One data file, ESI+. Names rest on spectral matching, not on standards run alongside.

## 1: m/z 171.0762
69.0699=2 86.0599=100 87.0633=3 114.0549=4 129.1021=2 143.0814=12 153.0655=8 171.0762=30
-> Likely formula C7H10N2O3 ([M+H]+, ion C7H11N2O3+). RT = 2.1 min.
Peak assignments: 171.0762: C7H11N2O3+ (precursor); 153.0655: C7H9N2O2+ (loss of H2O); 143.0814: C6H11N2O2+ (loss of CO); 86.0599: C4H8NO+ (loss of C3H3NO2)
Possible structures for C7H10N2O3 [M+H]+ (probability): O=C1NCC(=O)N2CC(O)CC12 (0.06); Cyclo-(2-hydroxy-Pro-Gly), O=C1CNC(=O)C2(O)CCCN12 (0.04); none of these (0.90)

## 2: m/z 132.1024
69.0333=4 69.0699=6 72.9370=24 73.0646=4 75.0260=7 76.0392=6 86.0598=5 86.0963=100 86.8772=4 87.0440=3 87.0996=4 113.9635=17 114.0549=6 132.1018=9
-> Likely formula C6H13NO2 ([M+H]+, ion C6H14NO2+). RT = 1.5 min.
Peak assignments: 132.1018: C6H14NO2+ (precursor); 86.0963: C5H12N+ (loss of CH2O2); 86.0598: C4H8NO+ (loss of C2H6O); 76.0392: C2H6NO2+ (loss of C4H8); 73.0646: C4H9O+ (loss of C2H5NO); 69.0699: C5H9+ (loss of CH5NO2)
Possible structures for C6H13NO2 [M+H]+ (probability): Leucine, CC(C)CC(N)C(=O)O (0.24); Isoleucine, CCC(C)C(N)C(=O)O (0.11); Norleucine, CCCCC(N)C(=O)O (0.03); none of these (0.62)

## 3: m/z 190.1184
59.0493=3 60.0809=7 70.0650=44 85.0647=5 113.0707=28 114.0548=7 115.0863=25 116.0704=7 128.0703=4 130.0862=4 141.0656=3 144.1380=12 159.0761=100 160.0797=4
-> Likely formula C7H15N3O3 ([M+H]+, ion C7H16N3O3+). Likely class: Carboxylic acids and derivatives. RT = 1.3 min.
Peak assignments: 159.0761: C6H11N2O3+ (loss of CH5N); 130.0862: C6H12NO2+ (loss of CH4N2O); 128.0703: C6H10NO2+ (loss of CH6N2O); 116.0704: C5H10NO2+ (loss of C2H6N2O); 115.0863: C5H11N2O+ (loss of C2H5NO2); 114.0548: C5H8NO2+ (loss of C2H8N2O); 113.0707: C5H9N2O+ (loss of C2H7NO2); 85.0647: C5H9O+; 70.0650: C4H8N+; 60.0809: C3H10N+
Possible structures for C7H15N3O3 [M+H]+ (probability): 2-amino-5-(methylcarbamoylamino)pentanoic acid, CNC(=O)NCCCC(N)C(=O)O (0.30); none of these (0.70)

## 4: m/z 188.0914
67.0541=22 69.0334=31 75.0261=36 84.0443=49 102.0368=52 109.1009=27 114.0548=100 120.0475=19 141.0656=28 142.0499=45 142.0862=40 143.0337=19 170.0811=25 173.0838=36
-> The ion is C8H14NO4+. RT = 2.0 min.
Peak assignments: 170.0811: C8H12NO3+ (loss of H2O); 143.0337: C6H7O4+ (loss of C2H7N); 142.0862: C7H12NO2+ (loss of CH2O2); 142.0499: C6H8NO3+ (loss of C2H6O); 114.0548: C5H8NO2+ (loss of C3H6O2); 84.0443: C4H6NO+; 69.0334: C4H5O+; 67.0541: C5H7+

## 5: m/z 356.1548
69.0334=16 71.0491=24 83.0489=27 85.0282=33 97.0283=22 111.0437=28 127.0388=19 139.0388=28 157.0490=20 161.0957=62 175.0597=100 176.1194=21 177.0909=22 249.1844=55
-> Likely formula C13H22O10 ([M+NH4]+, ion C13H26NO10+). RT = 1.5 min.
Peak assignments: 177.0909: C11H13O2+; 176.1194: C12H16O+•; 175.0597: C7H11O5+; 161.0957: C11H13O+; 157.0490: C7H9O4+; 139.0388: C7H7O3+; 127.0388: C6H7O3+; 111.0437: C6H7O2+; 97.0283: C5H5O2+; 85.0282: C4H5O2+; 83.0489: C5H7O+; 71.0491: C4H7O+; 69.0334: C4H5O+

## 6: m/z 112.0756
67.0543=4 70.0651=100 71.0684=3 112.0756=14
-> The ion is C6H10NO+. RT = 2.0 min.
Peak assignments: 112.0756: C6H10NO+ (precursor); 70.0651: C4H8N+ (loss of C2H2O)

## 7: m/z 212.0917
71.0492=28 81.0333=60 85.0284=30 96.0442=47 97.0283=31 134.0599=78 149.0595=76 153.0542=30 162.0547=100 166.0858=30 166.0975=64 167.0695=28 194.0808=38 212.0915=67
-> Likely formula C10H13NO4 ([M+H]+, ion C10H14NO4+). RT = 1.4 min.
Peak assignments: 212.0915: C10H14NO4+ (precursor); 194.0808: C10H12NO3+ (loss of H2O); 167.0695: C9H11O3+ (loss of CH3NO); 166.0858: C9H12NO2+ (loss of CH2O2); 162.0547: C9H8NO2+ (loss of CH6O2); 153.0542: C8H9O3+ (loss of C2H5NO); 149.0595: C9H9O2+ (loss of CH5NO2); 134.0599: C8H8NO+ (loss of C2H6O3); 97.0283: C5H5O2+; 96.0442: C5H6NO+; 85.0284: C4H5O2+; 81.0333: C5H5O+; 71.0492: C4H7O+

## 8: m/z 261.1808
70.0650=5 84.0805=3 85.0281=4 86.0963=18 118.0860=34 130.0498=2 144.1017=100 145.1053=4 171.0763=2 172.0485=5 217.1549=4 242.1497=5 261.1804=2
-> The ion is C12H25N2O4+. RT = 1.3 min.
Peak assignments: 261.1804: C12H25N2O4+ (precursor); 217.1549: C10H21N2O3+ (loss of C2H4O); 144.1017: C7H14NO2+; 118.0860: C5H12NO2+; 86.0963: C5H12N+; 70.0650: C4H8N+

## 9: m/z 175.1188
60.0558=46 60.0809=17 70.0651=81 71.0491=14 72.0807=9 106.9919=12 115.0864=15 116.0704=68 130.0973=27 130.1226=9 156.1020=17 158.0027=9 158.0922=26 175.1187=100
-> Level 3: C6H14N4O2 | [M+H]+ | Arginine or isomer | N=C(N)NCCCC(N)C(=O)O. Class: Organic acids and derivatives / Carboxylic acids and derivatives. RT = 1.2 min.
Peak assignments: 175.1187: C6H15N4O2+ (precursor); 158.0922: C6H12N3O2+ (loss of NH3); 130.0973: C5H12N3O+ (loss of CH3NO); 116.0704: C5H10NO2+ (loss of CH5N3); 115.0864: C5H11N2O+ (loss of CH4N2O); 72.0807: C4H10N+; 71.0491: C4H7O+; 70.0651: C4H8N+

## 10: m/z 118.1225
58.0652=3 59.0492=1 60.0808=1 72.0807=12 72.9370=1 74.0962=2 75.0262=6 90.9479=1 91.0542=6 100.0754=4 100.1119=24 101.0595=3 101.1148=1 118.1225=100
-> Likely formula C6H15NO ([M+H]+, ion C6H16NO+). RT = 1.2 min.
Peak assignments: 118.1225: C6H16NO+ (precursor); 100.1119: C6H14N+ (loss of H2O); 74.0962: C4H12N+ (loss of C2H4O); 72.0807: C4H10N+ (loss of C2H6O); 60.0808: C3H10N+ (loss of C3H6O); 59.0492: C3H7O+ (loss of C3H9N); 58.0652: C3H8N+ (loss of C3H8O)
Possible structures for C6H15NO [M+H]+ (probability): N,N-Diethylethanolamine, CCN(CC)CCO (0.35); 3-(ethylamino)butan-2-ol, CCNC(C)C(C)O (0.07); none of these (0.58)

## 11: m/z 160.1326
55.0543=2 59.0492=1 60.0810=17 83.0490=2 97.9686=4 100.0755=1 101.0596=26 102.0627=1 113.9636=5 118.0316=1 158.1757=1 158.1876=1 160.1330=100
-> The ion is C8H18NO2+. RT = 1.2 min.
Peak assignments: 160.1330: C8H18NO2+ (precursor); 101.0596: C5H9O2+ (loss of C3H9N); 83.0490: C5H7O+ (loss of C3H11NO); 60.0810: C3H10N+; 55.0543: C4H7+

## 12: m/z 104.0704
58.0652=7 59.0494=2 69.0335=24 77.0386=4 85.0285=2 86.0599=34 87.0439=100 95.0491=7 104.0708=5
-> gamma-Aminobutyric acid, C4H9NO2, [M+H]+, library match (level 2). SMILES NCCCC(=O)O Could also be 3-aminoisobutanoic acid (CC(CN)C(=O)O). RT = 1.7 min.
Peak assignments: 104.0708: C4H10NO2+ (precursor); 87.0439: C4H7O2+ (loss of NH3); 86.0599: C4H8NO+ (loss of H2O); 69.0335: C4H5O+ (loss of H2O + NH3)

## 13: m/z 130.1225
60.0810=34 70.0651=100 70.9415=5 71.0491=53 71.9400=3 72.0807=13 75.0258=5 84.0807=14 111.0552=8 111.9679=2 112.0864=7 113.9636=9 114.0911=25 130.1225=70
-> Likely formula C7H15NO ([M+H]+, ion C7H16NO+). RT = 1.1 min.
Peak assignments: 130.1225: C7H16NO+ (precursor); 114.0911: C6H12NO+ (loss of CH4); 84.0807: C5H10N+ (loss of C2H6O); 72.0807: C4H10N+ (loss of C3H6O); 71.0491: C4H7O+ (loss of C3H9N); 70.0651: C4H8N+ (loss of C3H8O); 60.0810: C3H10N+ (loss of C4H6O)

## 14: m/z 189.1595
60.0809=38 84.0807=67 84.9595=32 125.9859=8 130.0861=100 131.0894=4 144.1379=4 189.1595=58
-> Nepsilon,nepsilon,nepsilon-trimethyllysine, C9H20N2O2, [M+H]+, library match (level 2). SMILES C[N+](C)(C)CCCCC(N)C(=O)[O-]. Compound class: Organic acids and derivatives / Carboxylic acids and derivatives. RT = 1.0 min.
Peak assignments: 189.1595: C9H21N2O2+ (precursor); 144.1379: C8H18NO+ (loss of CH3NO); 130.0861: C6H12NO2+ (loss of C3H9N); 84.0807: C5H10N+; 60.0809: C3H10N+ protonated trimethylamine

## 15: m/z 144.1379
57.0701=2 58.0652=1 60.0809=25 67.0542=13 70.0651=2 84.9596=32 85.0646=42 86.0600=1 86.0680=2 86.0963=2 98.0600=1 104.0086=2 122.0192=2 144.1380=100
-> The ion is C8H18NO+. RT = 1.1 min.
Peak assignments: 144.1380: C8H18NO+ (precursor); 86.0963: C5H12N+ (loss of C3H6O); 85.0646: C5H9O+ (loss of C3H9N); 70.0651: C4H8N+ (loss of C4H10O); 67.0542: C5H7+ (loss of C3H11NO); 60.0809: C3H10N+ (loss of C5H8O); 57.0701: C4H9+ (loss of C4H9NO)
Possible structures for C8H18NO [M]+ (probability): trimethyl(5-oxopentyl)azanium, C[N+](C)(C)CCCCC=O (0.06); N,N,N-trimethyl-N-(4-oxopentyl)ammonium, CC(=O)CCC[N+](C)(C)C (0.06); CC(CC=O)C[N+](C)(C)C (in silico) (0.03); none of these (0.85)

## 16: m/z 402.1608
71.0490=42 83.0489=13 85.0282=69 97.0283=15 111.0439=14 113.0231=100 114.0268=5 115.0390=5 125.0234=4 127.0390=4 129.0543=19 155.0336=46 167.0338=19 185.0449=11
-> Likely formula C14H24O12 ([M+NH4]+, ion C14H28NO12+). RT = 1.5 min.
Peak assignments: 185.0449: C8H9O5+; 167.0338: C8H7O4+; 155.0336: C7H7O4+; 129.0543: C6H9O3+; 127.0390: C6H7O3+; 125.0234: C6H5O3+; 115.0390: C5H7O3+; 113.0231: C5H5O3+; 111.0439: C6H7O2+; 97.0283: C5H5O2+; 85.0282: C4H5O2+; 83.0489: C5H7O+; 71.0490: C4H7O+

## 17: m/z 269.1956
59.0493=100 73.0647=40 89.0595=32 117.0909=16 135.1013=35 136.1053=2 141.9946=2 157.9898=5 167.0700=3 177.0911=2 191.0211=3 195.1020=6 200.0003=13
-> The ion is C12H29O6+. Likely class: Organooxygen compounds. RT = 2.0 min.
Peak assignments: 135.1013: C6H15O3+; 117.0909: C6H13O2+; 89.0595: C4H9O2+; 73.0647: C4H9O+; 59.0493: C3H7O+

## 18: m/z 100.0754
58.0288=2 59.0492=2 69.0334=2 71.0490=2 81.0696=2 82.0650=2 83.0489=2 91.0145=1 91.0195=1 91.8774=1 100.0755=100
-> The ion is C5H10NO+. RT = 2.1 min.
Peak assignments: 100.0755: C5H10NO+ (precursor); 83.0489: C5H7O+ (loss of NH3); 82.0650: C5H8N+ (loss of H2O); 71.0490: C4H7O+ (loss of CH3N); 69.0334: C4H5O+ (loss of CH5N); 59.0492: C3H7O+ (loss of C2H3N); 58.0288: C2H4NO+ (loss of C3H6)

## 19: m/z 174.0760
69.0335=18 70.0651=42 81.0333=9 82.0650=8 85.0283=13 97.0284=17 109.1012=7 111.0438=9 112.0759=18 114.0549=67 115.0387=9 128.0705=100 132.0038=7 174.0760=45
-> Likely formula C7H11NO4 ([M+H]+, ion C7H12NO4+). RT = 1.5 min.
Peak assignments: 174.0760: C7H12NO4+ (precursor); 128.0705: C6H10NO2+ (loss of CH2O2); 115.0387: C5H7O3+ (loss of C2H5NO); 114.0549: C5H8NO2+ (loss of C2H4O2); 112.0759: C6H10NO+ (loss of CH2O3); 111.0438: C6H7O2+ (loss of CH5NO2); 97.0284: C5H5O2+ (loss of C2H7NO2); 85.0283: C4H5O2+ (loss of C3H7NO2); 82.0650: C5H8N+ (loss of C2H4O4); 81.0333: C5H5O+ (loss of C2H7NO3); 70.0651: C4H8N+; 69.0335: C4H5O+

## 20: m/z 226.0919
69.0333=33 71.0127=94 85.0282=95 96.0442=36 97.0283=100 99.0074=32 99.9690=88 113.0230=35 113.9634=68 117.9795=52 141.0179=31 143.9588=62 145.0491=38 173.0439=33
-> The ion is C7H16NO7+. RT = 1.6 min.
Peak assignments: 173.0439: C7H9O5+ (loss of 2 H2O + NH3); 145.0491: C6H9O4+ (loss of CH7NO3); 141.0179: C6H5O4+ (loss of CH11NO3); 113.0230: C5H5O3+; 99.0074: C4H3O3+; 97.0283: C5H5O2+; 85.0282: C4H5O2+; 71.0127: C3H3O2+; 69.0333: C4H5O+

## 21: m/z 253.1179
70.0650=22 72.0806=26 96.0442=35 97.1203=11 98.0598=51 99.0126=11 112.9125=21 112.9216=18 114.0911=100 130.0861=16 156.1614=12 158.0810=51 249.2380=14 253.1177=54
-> Likely formula C12H16N2O4 ([M+H]+, ion C12H17N2O4+). RT = 1.6 min.
Peak assignments: 253.1177: C12H17N2O4+ (precursor); 158.0810: C7H12NO3+ (loss of C5H5NO); 130.0861: C6H12NO2+; 114.0911: C6H12NO+; 98.0598: C5H8NO+; 96.0442: C5H6NO+; 72.0806: C4H10N+; 70.0650: C4H8N+

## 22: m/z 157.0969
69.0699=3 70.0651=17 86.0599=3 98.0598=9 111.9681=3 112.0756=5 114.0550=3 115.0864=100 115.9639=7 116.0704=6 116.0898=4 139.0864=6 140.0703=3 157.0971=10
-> The ion is C7H13N2O2+. RT = 1.7 min.
Peak assignments: 157.0971: C7H13N2O2+ (precursor); 139.0864: C7H11N2O+ (loss of H2O); 116.0704: C5H10NO2+ (loss of C2H3N); 115.0864: C5H11N2O+ (loss of C2H2O); 112.0756: C6H10NO+ (loss of CH3NO); 98.0598: C5H8NO+ (loss of C2H5NO); 70.0651: C4H8N+ (loss of C3H5NO2)

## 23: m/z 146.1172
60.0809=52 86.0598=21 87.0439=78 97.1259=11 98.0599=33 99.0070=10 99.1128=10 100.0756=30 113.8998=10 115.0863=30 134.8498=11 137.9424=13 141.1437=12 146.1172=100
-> The ion is C7H16NO2+. RT = 1.2 min.
Peak assignments: 146.1172: C7H16NO2+ (precursor); 100.0756: C5H10NO+ (loss of C2H6O); 98.0599: C5H8NO+ (loss of C2H8O); 87.0439: C4H7O2+ (loss of C3H9N); 86.0598: C4H8NO+ (loss of C3H8O); 60.0809: C3H10N+ (loss of C4H6O2)

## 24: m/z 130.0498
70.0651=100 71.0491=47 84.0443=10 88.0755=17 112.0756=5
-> The ion is C5H8NO3+. Likely class: Carboxylic acids and derivatives. RT = 1.8 min.
Peak assignments: 84.0443: C4H6NO+ (loss of CH2O2); 71.0491: C4H7O+ (loss of CHNO2)
Possible structures (probability): Pyroglutamic acid, O=C1CCC(C(=O)O)N1 as [M+H]+ (0.36); glutamic acid, NC(CCC(=O)O)C(=O)O as [M+H-H2O]+ (0.09); 4-Oxoproline, O=C1CNC(C(=O)O)C1 as [M+H]+ (0.04); none of these (0.51)

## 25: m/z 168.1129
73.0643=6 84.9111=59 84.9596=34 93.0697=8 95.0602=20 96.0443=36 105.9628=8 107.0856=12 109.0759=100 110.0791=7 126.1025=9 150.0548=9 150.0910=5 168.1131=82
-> Likely formula C8H13N3O ([M+H]+, ion C8H14N3O+). RT = 1.1 min.
Peak assignments: 168.1131: C8H14N3O+ (precursor); 126.1025: C6H12N3+ (loss of C2H2O); 109.0759: C6H9N2+ (loss of C2H5NO); 96.0443: C5H6NO+ (loss of C3H8N2); 95.0602: C5H7N2+ (loss of C3H7NO); 93.0697: C7H9+ (loss of CH5N3O); 73.0643: C4H9O+ (loss of C4H5N3)

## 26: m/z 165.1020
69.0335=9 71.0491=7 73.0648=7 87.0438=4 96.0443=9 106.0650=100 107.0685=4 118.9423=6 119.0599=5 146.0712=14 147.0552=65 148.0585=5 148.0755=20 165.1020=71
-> Likely formula C9H12N2O ([M+H]+, ion C9H13N2O+). RT = 1.1 min.
Peak assignments: 165.1020: C9H13N2O+ (precursor); 148.0755: C9H10NO+ (loss of NH3); 119.0599: C7H7N2+ (loss of C2H6O); 106.0650: C7H8N+ (loss of C2H5NO); 96.0443: C5H6NO+ (loss of C4H7N); 73.0648: C4H9O+ (loss of C5H4N2); 71.0491: C4H7O+ (loss of C5H6N2); 69.0335: C4H5O+ (loss of C5H8N2)
Possible structures for C9H12N2O [M+H]+ (probability): N-[4-(aminomethyl)phenyl]acetamide, CC(=O)Nc1ccc(CN)cc1 (0.13); none of these (0.87)

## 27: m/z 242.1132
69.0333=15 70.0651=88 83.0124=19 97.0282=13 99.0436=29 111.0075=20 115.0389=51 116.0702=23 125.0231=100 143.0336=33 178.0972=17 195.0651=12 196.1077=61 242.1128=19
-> Ion formula probably C10H16N3O4+. RT = 1.5 min.
Peak assignments: 242.1128: C10H16N3O4+ (precursor); 196.1077: C9H14N3O2+ (loss of CH2O2); 178.0972: C9H12N3O+ (loss of CH2O2 + H2O); 143.0336: C6H7O4+ (loss of C4H9N3); 125.0231: C6H5O3+; 116.0702: C5H10NO2+; 115.0389: C5H7O3+; 111.0075: C5H3O3+; 99.0436: C5H7O2+; 97.0282: C5H5O2+; 83.0124: C4H3O2+; 70.0651: C4H8N+; 69.0333: C4H5O+
Possible structures for C10H15N3O4 [M+H]+ (probability): 2-amino-5-(5-methyl-2,4-dioxopyrimidin-1-yl)pentanoic acid, Cc1cn(CCCC(N)C(=O)O)c(=O)[nH]c1=O (0.19); none of these (0.81)

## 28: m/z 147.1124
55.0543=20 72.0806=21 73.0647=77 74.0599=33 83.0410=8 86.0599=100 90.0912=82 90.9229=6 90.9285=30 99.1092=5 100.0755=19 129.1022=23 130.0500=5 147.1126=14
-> The ion is C6H15N2O2+. RT = 1.7 min.
Peak assignments: 147.1126: C6H15N2O2+ (precursor); 129.1022: C6H13N2O+ (loss of H2O); 100.0755: C5H10NO+ (loss of CH5NO); 90.0912: C4H12NO+ (loss of C2H3NO); 86.0599: C4H8NO+ (loss of C2H7NO); 74.0599: C3H8NO+ (loss of C3H7NO); 73.0647: C4H9O+ (loss of C2H6N2O); 72.0806: C4H10N+ (loss of C2H5NO2); 55.0543: C4H7+ (loss of C2H8N2O2)

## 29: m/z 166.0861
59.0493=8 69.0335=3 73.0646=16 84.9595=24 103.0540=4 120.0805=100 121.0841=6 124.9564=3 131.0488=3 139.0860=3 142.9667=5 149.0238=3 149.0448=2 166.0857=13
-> The ion is C9H12NO2+. RT = 1.8 min.
Peak assignments: 166.0857: C9H12NO2+ (precursor); 120.0805: C8H10N+ (loss of CH2O2); 73.0646: C4H9O+ (loss of C5H3NO); 59.0493: C3H7O+

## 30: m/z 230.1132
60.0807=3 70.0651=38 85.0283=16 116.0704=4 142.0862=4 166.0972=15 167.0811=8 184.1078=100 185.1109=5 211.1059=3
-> Likely formula C9H15N3O4 ([M+H]+, ion C9H16N3O4+). Likely class: Carboxylic acids and derivatives. RT = 1.4 min.
Peak assignments: 184.1078: C8H14N3O2+ (loss of CH2O2); 167.0811: C8H11N2O2+ (loss of CH5NO2); 166.0972: C8H12N3O+ (loss of CH2O2 + H2O); 142.0862: C7H12NO2+ (loss of C2H4N2O2); 116.0704: C5H10NO2+; 85.0283: C4H5O2+; 70.0651: C4H8N+

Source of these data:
The study covers: Aspergillaceae sp., Meruliaceae sp.
MS platform: Q Exactive Plus
Study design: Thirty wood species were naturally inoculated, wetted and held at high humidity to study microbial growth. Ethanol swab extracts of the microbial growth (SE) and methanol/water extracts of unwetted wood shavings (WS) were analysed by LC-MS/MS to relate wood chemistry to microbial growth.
Extract: 50/50 methanol/water
Material: unwetted wood shavings
Title: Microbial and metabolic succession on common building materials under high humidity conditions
